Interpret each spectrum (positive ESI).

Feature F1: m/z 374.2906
109.102;16 C8H13+
125.096;17 C8H13O+
127.112;43 C8H15O+
133.101;29 C10H13+
151.112;90 C10H15O+
155.107;22 C9H15O2+
165.128;23 C11H17O+
183.138;19 C11H19O2+ (C9H21NO3 lost)
193.159;37 C13H21O+ (C7H19NO4 lost)
221.154;67
239.163;17
285.221;18 C20H29O+ (H11NO4 lost)
303.231;60 C20H31O2+ (H9NO3 lost)
321.242;100 C20H33O3+ (2 H2O + NH3 lost)
Annotation: C20H40NO5+; most likely C20H36O5 as [M+NH4]+. No structure assigned. Likely class: Prenol lipids. It comes off at 5.2 min.

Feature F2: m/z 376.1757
81.034;6 C5H5O+
83.050;7 C5H7O+
85.029;7 C4H5O2+
91.055;100 C7H7+
97.029;3
105.034;10 C7H5O+
107.049;18 C7H7O+
111.044;8 C6H7O2+
127.039;3
129.055;15 C6H9O3+
147.065;41 C6H11O4+
253.107;6 C13H17O5+ (C7H9NO lost)
359.149;6 C20H23O6+ (NH3 lost)
Annotation: C20H26NO6+; most likely C20H22O6 as [M+NH4]+. No structure assigned. It comes off at 5.4 min.
Candidates for C20H22O6 [M+NH4]+, with the chance of each: OCC(O)C1OC(c2ccccc2)OC2COC(c3ccccc3)OC21 0.15 | OCC1OC(c2ccccc2)OC2C(CO)OC(c3ccccc3)OC12 0.09 | OCC1OC(c2ccccc2)OCC(O)C2OC(c3ccccc3)OC12 0.06 | OC1COC(c2ccccc2)OCC2OC(c3ccccc3)OC2C1O 0.05 | OC1COC(c2ccccc2)OC(C2COC(c3ccccc3)O2)C1O 0.05 | not listed 0.60

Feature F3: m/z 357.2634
121.101;11 C9H13+
127.112;16 C8H15O+
139.112;50 C9H15O+
151.112;100 C10H15O+
165.127;15 C11H17O+ (C9H20O4 lost)
169.122;44 C10H17O2+ (C10H20O3 lost)
183.138;44 C11H19O2+ (C9H18O3 lost)
193.159;10 C13H21O+ (C7H16O4 lost)
221.153;13
295.227;12 C18H31O3+ (C2H6O2 lost)
303.232;18 C20H31O2+ (3 H2O lost)
309.242;10 C19H33O3+ (CH4O2 lost)
321.242;54 C20H33O3+ (2 H2O lost)
339.253;54 C20H35O4+ (H2O lost)
Annotation: C20H37O5+; most likely C20H36O5 as [M+H]+. No structure assigned. It comes off at 5.5 min.
Candidates for C20H36O5 [M+H]+, with the chance of each: Lagochilin, CC1CCC2C(C)(CO)C(O)CCC2(C)C12CCC(CO)(CCO)O2 0.09 | CC(C)(O)C1CCC(C)(C2CCC(C3(C)CCC(C(C)(C)O)O3)O2)O1 0.04 | not listed 0.87

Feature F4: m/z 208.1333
84.960;58
102.971;7
121.065;100 C8H9O+ (C4H9NO lost)
125.986;13
135.080;45 C9H11O+ (C3H7NO lost)
138.091;31 C8H12NO+ (C4H6O lost)
143.997;18
152.107;4
208.133;14 C12H18NO2+ (precursor)
Annotation: Ion formula C12H18NO2+; adduct and structure open. It comes off at 4.6 min.

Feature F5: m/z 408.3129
90.977;11
100.076;13 C5H10NO+
159.117;9 C12H15+
199.148;10 C15H19+
209.133;17 C16H17+ (C8H25NO4 lost)
211.148;7 C16H19+ (C8H23NO4 lost)
213.163;13 C16H21+ (C8H21NO4 lost)
220.935;7
227.143;16
227.179;9
319.242;34 C24H31+ (H11NO4 lost)
337.253;68 C24H33O+ (H9NO3 lost)
354.280;100 C24H36NO+ (3 H2O lost)
372.292;21
Annotation: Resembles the [M+H]+ spectrum of glycocholic acid (CC(CCC(=O)NCC(=O)O)C1CCC2C3C(O)CC4CC(O)CCC4(C)C3CC(O)C12C, m/z 466.3163); the precursor differs by -C2H2O2. (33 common, 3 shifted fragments) So [M+H]+ of C24H41NO4. Treat the relationship as a lead only. It comes off at 5.6 min.

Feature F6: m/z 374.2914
125.096;20 C8H13O+
127.112;45 C8H15O+
133.101;27 C10H13+
141.091;16 C8H13O2+
151.112;83 C10H15O+
155.107;22 C9H15O2+
165.128;20 C11H17O+
183.138;20 C11H19O2+ (C9H21NO3 lost)
193.159;35 C13H21O+ (C7H19NO4 lost)
199.148;20 C15H19+ (C5H21NO5 lost)
221.154;72
285.221;25 C20H29O+ (H11NO4 lost)
303.232;63 C20H31O2+ (H9NO3 lost)
321.242;100 C20H33O3+ (2 H2O + NH3 lost)
Annotation: C20H40NO5+; most likely C20H36O5 as [M+NH4]+. No structure assigned. It comes off at 5.1 min.

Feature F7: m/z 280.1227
196.065;100 C7H10N5S+ (C5H8O lost)
245.085;5 C12H13N4S+ (H2O + NH3 lost)
262.112;14 C12H16N5S+ (H2O lost)
280.122;23 C12H18N5OS+ (precursor)
Annotation: C12H18N5OS+; most likely C12H17N5OS as [M+H]+. No structure assigned. It comes off at 4.5 min.
Candidates for C12H17N5OS [M+H]+, with the chance of each: CSc1nc(NCC=C(C)CO)c2c(ncn2C)n1 0.19 | CSc1nc(NCC=C(C)CO)c2ncn(C)c2n1 (in silico) 0.06 | CSc1nc(N(C)CC=C(C)CO)c2[nH]cnc2n1 (in silico) 0.04 | not listed 0.71

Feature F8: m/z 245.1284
100.076;29 C5H10NO+ (C9H7NO lost)
118.065;19 C8H8N+ (C6H9NO2 lost)
128.071;100 C6H10NO2+ (C8H7N lost)
130.065;23 C9H8N+ (C5H9NO2 lost)
157.076;17 C10H9N2+ (C4H8O2 lost)
158.060;22 C10H8NO+ (C4H9NO lost)
175.087;45 C10H11N2O+ (C4H6O lost)
199.123;6 C13H15N2+ (CH2O2 lost)
227.118;9 C14H15N2O+ (H2O lost)
245.128;16 C14H17N2O2+ (precursor)
Annotation: Ion formula C14H17N2O2+; adduct and structure open. It comes off at 4.7 min.

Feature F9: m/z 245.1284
98.060;10 C5H8NO+ (C9H9NO lost)
100.076;4 C5H10NO+ (C9H7NO lost)
107.061;4 C6H7N2+ (C8H10O2 lost)
118.065;3 C8H8N+ (C6H9NO2 lost)
120.081;60 C8H10N+ (C6H7NO2 lost)
128.071;16 C6H10NO2+ (C8H7N lost)
130.065;4 C9H8N+ (C5H9NO2 lost)
154.074;14 C7H10N2O2+•
157.076;3 C10H9N2+ (C4H8O2 lost)
158.060;4 C10H8NO+ (C4H9NO lost)
172.112;4 C12H14N+ (C2H3NO2 lost)
175.086;5 C10H11N2O+ (C4H6O lost)
217.134;11 C13H17N2O+ (CO lost)
245.128;100 C14H17N2O2+ (precursor)
Annotation: Ion formula C14H17N2O2+; adduct and structure open. It comes off at 5.0 min.

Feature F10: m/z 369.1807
91.055;6 C7H7+
121.065;15 C8H9O+
132.081;9 C9H10N+
133.065;9 C9H9O+
150.092;14 C9H12NO+
150.113;6 C6H16NO3+
160.076;100 C10H10NO+
178.086;43 C10H12NO2+ (C11H13NO2 lost)
190.086;4 C11H12NO2+ (C10H13NO2 lost)
192.102;28 C11H14NO2+ (C10H11NO2 lost)
210.112;8 C11H16NO3+ (C10H9NO lost)
220.177;8
292.133;6 C19H18NO2+ (C2H7NO2 lost)
351.170;23 C21H23N2O3+ (H2O lost)
Annotation: C21H25N2O4+; most likely C21H24N2O4 as [M+H]+. No structure assigned. It comes off at 4.7 min.

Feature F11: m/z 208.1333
84.960;44
102.971;6
121.065;100 C8H9O+ (C4H9NO lost)
125.986;9
138.091;40 C8H12NO+ (C4H6O lost)
143.997;13
208.133;15 C12H18NO2+ (precursor)
Annotation: Ion formula C12H18NO2+; adduct and structure open. Likely class: Phenols. It comes off at 4.5 min.

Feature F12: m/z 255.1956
81.070;9 C6H9+ (C9H18O3 lost)
107.086;12 C8H11+ (C7H16O3 lost)
121.102;11 C9H13+ (C6H14O3 lost)
123.117;11 C9H15+ (C6H12O3 lost)
127.112;31 C8H15O+ (C7H12O2 lost)
133.101;16 C10H13+ (C5H14O3 lost)
139.112;69 C9H15O+ (C6H12O2 lost)
151.112;100 C10H15O+ (C5H12O2 lost)
155.107;11 C9H15O2+ (C6H12O lost)
169.122;16 C10H17O2+ (C5H10O lost)
225.184;14 C14H25O2+ (CH2O lost)
237.103;11
237.185;54 C15H25O2+ (H2O lost)
255.194;12 C15H27O3+ (precursor)
Annotation: Ion formula C15H27O3+; adduct and structure open. It comes off at 4.6 min.

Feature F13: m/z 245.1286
98.060;7 C5H8NO+ (C9H9NO lost)
100.076;28 C5H10NO+ (C9H7NO lost)
118.065;20 C8H8N+ (C6H9NO2 lost)
120.081;42 C8H10N+ (C6H7NO2 lost)
128.071;100 C6H10NO2+ (C8H7N lost)
130.065;24 C9H8N+ (C5H9NO2 lost)
154.074;10
157.076;18 C10H9N2+ (C4H8O2 lost)
158.060;23 C10H8NO+ (C4H9NO lost)
175.086;45 C10H11N2O+ (C4H6O lost)
199.123;5 C13H15N2+ (CH2O2 lost)
217.133;8 C13H17N2O+ (CO lost)
227.118;10 C14H15N2O+ (H2O lost)
245.128;72 C14H17N2O2+ (precursor)
Annotation: Ion formula C14H17N2O2+; adduct and structure open. It comes off at 4.6 min.

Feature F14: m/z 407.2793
145.101;9 C11H13+
213.164;10 C16H21+ (C8H18O5 lost)
235.148;15
243.138;26
245.153;14 C16H21O2+ (C8H18O3 lost)
253.158;13
271.169;18
307.242;28 C23H31+ (CH8O5 lost)
317.227;18 C24H29+ (H10O5 lost)
335.237;43 C24H31O+ (H8O4 lost)
353.247;100 C24H33O2+ (3 H2O lost)
371.257;28 C24H35O3+ (2 H2O lost)
389.268;12 C24H37O4+ (H2O lost)
407.279;47 C24H39O5+ (precursor)
Annotation: C24H38O5, seen as [M+H]+. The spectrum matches 3-alpha-7-beta-12-keto, CC(CCC(=O)O)C1CCC2C3C(O)CC4CC(O)CCC4(C)C3CC(=O)C12C (MSI level 2). It comes off at 5.7 min.

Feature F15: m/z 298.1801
91.055;100 C7H7+
105.070;5 C8H9+ (C11H15NO2 lost)
107.049;23 C7H7O+ (C12H17NO lost)
119.049;22 C8H7O+ (C11H17NO lost)
129.070;4
130.065;6 C9H8N+ (C10H16O2 lost)
133.065;4
185.071;5
203.143;24 C14H19O+ (C5H5NO lost)
298.180;52 C19H24NO2+ (precursor)
Annotation: Ion formula C19H24NO2+; adduct and structure open. It comes off at 4.9 min.

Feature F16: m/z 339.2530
81.070;12 C6H9+
93.070;11 C7H9+
127.112;14 C8H15O+
133.101;12 C10H13+
139.112;50 C9H15O+
151.112;100 C10H15O+ (C10H20O3 lost)
162.091;17
165.127;16 C11H17O+ (C9H18O3 lost)
169.122;29 C10H17O2+ (C10H18O2 lost)
183.138;32 C11H19O2+ (C9H16O2 lost)
221.154;12 C14H21O2+ (C6H14O2 lost)
303.231;13 C20H31O2+ (2 H2O lost)
321.242;27 C20H33O3+ (H2O lost)
339.249;17
Annotation: Ion formula C20H35O4+; adduct and structure open. It comes off at 5.4 min.

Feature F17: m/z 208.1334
84.960;26
102.971;3
105.070;4
121.065;34 C8H9O+ (C4H9NO lost)
125.986;6
135.080;100 C9H11O+ (C3H7NO lost)
138.091;9 C8H12NO+ (C4H6O lost)
143.997;8
152.107;10 C9H14NO+ (C3H4O lost)
208.133;7 C12H18NO2+ (precursor)
Annotation: Ion formula C12H18NO2+; adduct and structure open. It comes off at 4.7 min.

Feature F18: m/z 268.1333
84.081;6 C5H10N+ (C12H8O2 lost)
86.097;6 C5H12N+ (C12H6O2 lost)
103.055;8 C8H7+ (C9H11NO2 lost)
121.065;35 C8H9O+ (C9H9NO lost)
131.049;100 C9H7O+ (C8H11NO lost)
227.141;13
268.133;16 C17H18NO2+ (precursor)
Annotation: Ion formula C17H18NO2+; adduct and structure open. Likely class: Cinnamic acids and derivatives. It comes off at 5.5 min.

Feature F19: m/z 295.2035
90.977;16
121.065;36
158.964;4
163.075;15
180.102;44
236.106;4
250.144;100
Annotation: No annotation. It comes off at 5.0 min.

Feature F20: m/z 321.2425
81.071;19 C6H9+
109.065;21 C7H9O+
125.096;25 C8H13O+ (C12H20O2 lost)
127.112;39 C8H15O+ (C12H18O2 lost)
133.101;35 C10H13+ (C10H20O3 lost)
141.091;24 C8H13O2+ (C12H20O lost)
151.112;100 C10H15O+ (C10H18O2 lost)
165.090;34 C10H13O2+ (C10H20O lost)
165.127;27 C11H17O+ (C9H16O2 lost)
193.159;39 C13H21O+ (C7H12O2 lost)
199.148;21
221.154;45 C14H21O2+ (C6H12O lost)
276.159;20
303.231;31 C20H31O2+ (H2O lost)
Annotation: Ion formula C20H33O3+; adduct and structure open. It comes off at 5.1 min.

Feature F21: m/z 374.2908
98.984;11
139.112;27 C9H15O+
150.077;7
151.112;61 C10H15O+
165.127;10 C11H17O+
169.122;39 C10H17O2+
183.138;32 C11H19O2+ (C9H21NO3 lost)
197.081;18 C10H13O4+ (C10H27NO lost)
221.153;12
295.227;12 C18H31O3+ (C2H9NO2 lost)
303.234;14
309.243;9 C19H33O3+ (CH7NO2 lost)
321.242;49 C20H33O3+ (2 H2O + NH3 lost)
339.253;100 C20H35O4+ (H2O + NH3 lost)
Annotation: C20H40NO5+; most likely C20H36O5 as [M+NH4]+. No structure assigned. It comes off at 5.6 min.

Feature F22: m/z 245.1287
98.060;12 C5H8NO+ (C9H9NO lost)
120.081;66 C8H10N+ (C6H7NO2 lost)
131.049;2
144.081;13 C10H10N+ (C4H7NO2 lost)
145.084;2
154.074;15 C7H10N2O2+•
172.112;7 C12H14N+ (C2H3NO2 lost)
186.092;2
203.118;7 C12H15N2O+ (C2H2O lost)
217.134;12 C13H17N2O+ (CO lost)
227.118;5 C14H15N2O+ (H2O lost)
245.128;100 C14H17N2O2+ (precursor)
Annotation: Ion formula C14H17N2O2+; adduct and structure open. Likely class: Carboxylic acids and derivatives. It comes off at 4.4 min.

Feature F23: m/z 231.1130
86.061;45 C4H8NO+ (C9H7NO lost)
114.055;100 C5H8NO2+ (C8H7N lost)
118.065;36 C8H8N+ (C5H7NO2 lost)
130.065;31 C9H8N+ (C4H7NO2 lost)
144.081;67 C10H10N+ (C3H5NO2 lost)
157.076;26 C10H9N2+ (C3H6O2 lost)
158.060;26 C10H8NO+ (C3H7NO lost)
175.087;72 C10H11N2O+ (C3H4O lost)
185.107;8 C12H13N2+ (CH2O2 lost)
189.103;4
199.081;4
213.102;10 C13H13N2O+ (H2O lost)
231.113;24 C13H15N2O2+ (precursor)
Annotation: Ion formula C13H15N2O2+; adduct and structure open. Likely class: Indoles and derivatives. It comes off at 4.4 min.

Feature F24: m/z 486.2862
79.055;23 C6H7+
91.055;22 C7H7+
93.070;28 C7H9+
100.076;41 C5H10NO+
105.070;33 C8H9+
107.086;25 C8H11+
119.086;32 C9H11+
130.066;26 C9H8N+
131.086;39 C10H11+
143.086;25 C11H11+
145.101;36 C11H13+
450.265;22 C28H36NO4+ (2 H2O lost)
468.275;28 C28H38NO5+ (H2O lost)
486.286;100 C28H40NO6+ (precursor)
Annotation: Ion formula C28H40NO6+; adduct and structure open. It comes off at 4.4 min.

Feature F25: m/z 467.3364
95.086;48 C7H11+
107.086;13 C8H11+
109.102;14 C8H13+
159.117;13 C12H15+
213.164;12 C16H21+
251.180;21 C19H23+
269.190;13
283.206;13
359.273;25
377.283;55 C27H37O+ (H10O5 lost)
395.294;46 C27H39O2+ (H8O4 lost)
413.304;49 C27H41O3+ (3 H2O lost)
431.316;100 C27H43O4+ (2 H2O lost)
449.328;23 C27H45O5+ (H2O lost)
Annotation: Ion formula C27H47O6+; adduct and structure open. It comes off at 5.0 min.

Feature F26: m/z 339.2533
105.070;20 C8H9+
121.102;13 C9H13+
127.112;13 C8H15O+
133.102;14 C10H13+
139.112;50 C9H15O+
151.112;100 C10H15O+ (C10H20O3 lost)
165.128;12 C11H17O+ (C9H18O3 lost)
169.123;33 C10H17O2+ (C10H18O2 lost)
183.138;33 C11H19O2+ (C9H16O2 lost)
193.159;9 C13H21O+ (C7H14O3 lost)
221.154;13 C14H21O2+ (C6H14O2 lost)
303.231;12 C20H31O2+ (2 H2O lost)
321.242;21 C20H33O3+ (H2O lost)
339.251;13 C20H35O4+ (precursor)
Annotation: Ion formula C20H35O4+; adduct and structure open. It comes off at 5.6 min.

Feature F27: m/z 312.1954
91.055;100 C7H7+
105.070;6 C8H9+
107.049;22 C7H7O+
119.049;21 C8H7O+ (C12H19NO lost)
129.070;3
203.143;18 C14H19O+ (C6H7NO lost)
312.195;77 C20H26NO2+ (precursor)
Annotation: Tentative composition C20H26NO2+. It comes off at 5.2 min.

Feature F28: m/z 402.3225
127.112;15 C8H15O+
133.101;11 C10H13+
139.112;23 C9H15O+
151.112;77 C10H15O+
165.127;14 C11H17O+
169.122;26 C10H17O2+
183.138;34 C11H19O2+
193.159;12 C13H21O+
221.154;25 C14H21O2+ (C8H23NO3 lost)
295.227;9
303.231;29 C20H31O2+ (C2H13NO3 lost)
321.242;79 C20H33O3+ (C2H11NO2 lost)
339.253;100 C20H35O4+ (C2H9NO lost)
357.263;23 C20H37O5+ (C2H7N lost)
Annotation: Ion formula C22H44NO5+; adduct and structure open. It comes off at 5.3 min.

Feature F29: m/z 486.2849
79.055;21 C6H7+
91.055;26 C7H7+
93.070;26 C7H9+
100.076;54 C5H10NO+
105.070;37 C8H9+
107.049;20 C7H7O+
107.086;27 C8H11+
119.086;33 C9H11+
131.086;43 C10H11+
143.086;24 C11H11+
145.101;32 C11H13+
450.263;21 C28H36NO4+ (2 H2O lost)
468.275;32 C28H38NO5+ (H2O lost)
486.286;100 C28H40NO6+ (precursor)
Annotation: Level 3: related to the [M+H]+ ion of lobosamide D, CC1=CC2(C)C(C=CC(C)C(O)C(O)C(O)CC(O)C=CC=C1)C=CC1C(=O)N3C(C)CC(O)C3C12, with -CH2 (-14.0157 Da). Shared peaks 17, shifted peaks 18. Formula C28H39NO6, [M+H]+. The scaffold is a hypothesis. It comes off at 4.5 min.

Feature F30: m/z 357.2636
121.101;10 C9H13+
127.112;16 C8H15O+
139.112;49 C9H15O+
151.112;100 C10H15O+
165.127;17 C11H17O+ (C9H20O4 lost)
169.122;46 C10H17O2+ (C10H20O3 lost)
183.138;46 C11H19O2+ (C9H18O3 lost)
221.153;13
295.227;11 C18H31O3+ (C2H6O2 lost)
303.231;17 C20H31O2+ (3 H2O lost)
309.242;10 C19H33O3+ (CH4O2 lost)
321.242;56 C20H33O3+ (2 H2O lost)
339.253;64 C20H35O4+ (H2O lost)
357.263;10 C20H37O5+ (precursor)
Annotation: C20H37O5+; most likely C20H36O5 as [M+H]+. No structure assigned. It comes off at 5.4 min.
Candidates for C20H36O5 [M+H]+, with the chance of each: Lagochilin, CC1CCC2C(C)(CO)C(O)CCC2(C)C12CCC(CO)(CCO)O2 0.09 | CC(C)(O)C1CCC(C)(C2CCC(C3(C)CCC(C(C)(C)O)O3)O2)O1 0.04 | not listed 0.87

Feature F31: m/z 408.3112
100.076;16 C5H10NO+
159.117;10 C12H15+
199.148;12 C15H19+
209.133;22 C16H17+ (C8H25NO4 lost)
211.148;8 C16H19+ (C8H23NO4 lost)
213.164;14 C16H21+ (C8H21NO4 lost)
223.148;6 C17H19+ (C7H23NO4 lost)
225.164;7
227.143;17
227.178;9
319.242;38 C24H31+ (H11NO4 lost)
337.252;69 C24H33O+ (H9NO3 lost)
354.279;100 C24H36NO+ (3 H2O lost)
372.290;19 C24H38NO2+ (2 H2O lost)
Annotation: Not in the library, but it fragments like glycocholic acid (CC(CCC(=O)NCC(=O)O)C1CCC2C3C(O)CC4CC(O)CCC4(C)C3CC(O)C12C) offset by -58.0055 = -C2H2O2. 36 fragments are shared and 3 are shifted. That gives C24H41NO4 ([M+H]+). The link is tentative. It comes off at 5.4 min.

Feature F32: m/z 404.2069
81.034;6 C5H5O+
83.050;5 C5H7O+
91.055;100 C7H7+
97.029;4 C5H5O2+
105.034;11 C7H5O+
107.049;11 C7H7O+
111.044;7 C6H7O2+
127.039;6 C6H7O3+
129.055;11 C6H9O3+
147.065;28 C6H11O4+
251.091;4 C13H15O5+ (C9H15NO lost)
253.107;7 C13H17O5+ (C9H13NO lost)
359.149;14 C20H23O6+ (C2H7N lost)
404.206;8 C22H30NO6+ (precursor)
Annotation: Ion formula C22H30NO6+; adduct and structure open. It comes off at 5.5 min.

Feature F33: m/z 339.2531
93.070;11 C7H9+
109.065;10 C7H9O+
121.101;12 C9H13+
127.112;16 C8H15O+
133.101;11 C10H13+
139.112;56 C9H15O+
151.112;100 C10H15O+ (C10H20O3 lost)
165.127;15 C11H17O+ (C9H18O3 lost)
169.122;35 C10H17O2+ (C10H18O2 lost)
183.138;38 C11H19O2+ (C9H16O2 lost)
221.154;11 C14H21O2+ (C6H14O2 lost)
303.232;13 C20H31O2+ (2 H2O lost)
321.242;27 C20H33O3+ (H2O lost)
339.251;10 C20H35O4+ (precursor)
Annotation: Ion formula C20H35O4+; adduct and structure open. It comes off at 5.5 min.

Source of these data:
Listed for the study as a whole: Streptomyces, Micromonospora, Actinomadura, Verrucosispora
Mass spectrometer: Q Exactive
Preparation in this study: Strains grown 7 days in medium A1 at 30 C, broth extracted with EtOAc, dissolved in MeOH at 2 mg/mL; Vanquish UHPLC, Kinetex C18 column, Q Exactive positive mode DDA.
This injection: medium: medium A1; method: Q Exactive, C18, positive mode; time: 7 days; extract: ethyl acetate; strain: PTE-027; material: bacterial culture crude extract
Data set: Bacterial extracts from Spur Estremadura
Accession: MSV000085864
